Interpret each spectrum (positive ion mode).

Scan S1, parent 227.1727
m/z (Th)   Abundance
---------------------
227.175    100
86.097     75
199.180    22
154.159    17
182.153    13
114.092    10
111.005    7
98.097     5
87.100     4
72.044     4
Composition C12H23N2O2+; not identified further. Retention 337 s.
Peaks: m/z 227.175 precursor | m/z 199.180 C11H23N2O+ | m/z 182.153 C11H20NO+ | m/z 154.159 C10H20N+ | m/z 114.092 C6H12NO+ | m/z 98.097 C6H12N+ | m/z 86.097 C5H12N+ | m/z 72.044 C3H6NO+

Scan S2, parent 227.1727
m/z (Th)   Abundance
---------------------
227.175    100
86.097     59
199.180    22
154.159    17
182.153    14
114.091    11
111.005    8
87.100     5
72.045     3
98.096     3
Composition C12H23N2O2+; not identified further. Retention 339 s.
Peaks: m/z 227.175 precursor | m/z 199.180 C11H23N2O+ | m/z 182.153 C11H20NO+ | m/z 154.159 C10H20N+ | m/z 114.091 C6H12NO+ | m/z 98.096 C6H12N+ | m/z 86.097 C5H12N+ | m/z 72.045 C3H6NO+

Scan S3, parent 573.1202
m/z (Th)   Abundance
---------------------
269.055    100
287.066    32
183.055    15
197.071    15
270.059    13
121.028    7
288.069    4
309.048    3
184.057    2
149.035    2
Composition C28H21N4O10+; not identified further. Another ion of the same compound would help confirm this. Retention 339 s.
Peaks: m/z 287.066 C14H11N2O5+ | m/z 269.055 C14H9N2O4+ | m/z 197.071 C12H9N2O+ | m/z 183.055 C11H7N2O+ | m/z 121.028 C7H5O2+

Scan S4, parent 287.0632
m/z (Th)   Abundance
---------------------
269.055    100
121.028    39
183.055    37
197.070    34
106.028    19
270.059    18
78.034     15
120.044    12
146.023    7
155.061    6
Composition C14H11N2O5+; not identified further. Retention 341 s.
Peaks: m/z 269.055 C14H9N2O4+ | m/z 197.070 C12H9N2O+ | m/z 183.055 C11H7N2O+ | m/z 155.061 C10H7N2+ | m/z 121.028 C7H5O2+ | m/z 120.044 C7H6NO+ | m/z 106.028 C6H4NO+ | m/z 78.034 C5H4N+

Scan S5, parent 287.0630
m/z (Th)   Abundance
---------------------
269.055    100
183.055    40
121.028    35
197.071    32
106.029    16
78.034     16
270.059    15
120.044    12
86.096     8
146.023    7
Composition C14H11N2O5+; not identified further. Class: Benzene and substituted derivatives. Retention 343 s.
Peaks: m/z 269.055 C14H9N2O4+ | m/z 197.071 C12H9N2O+ | m/z 183.055 C11H7N2O+ | m/z 121.028 C7H5O2+ | m/z 120.044 C7H6NO+ | m/z 106.029 C6H4NO+ | m/z 78.034 C5H4N+

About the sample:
Organism or sample type: Burkholderia
Mass spectrometer: impact
Run details: extract: ethyl acetate; medium: LB; time: 48 h
Project: Burkholderia trimethoprim LB
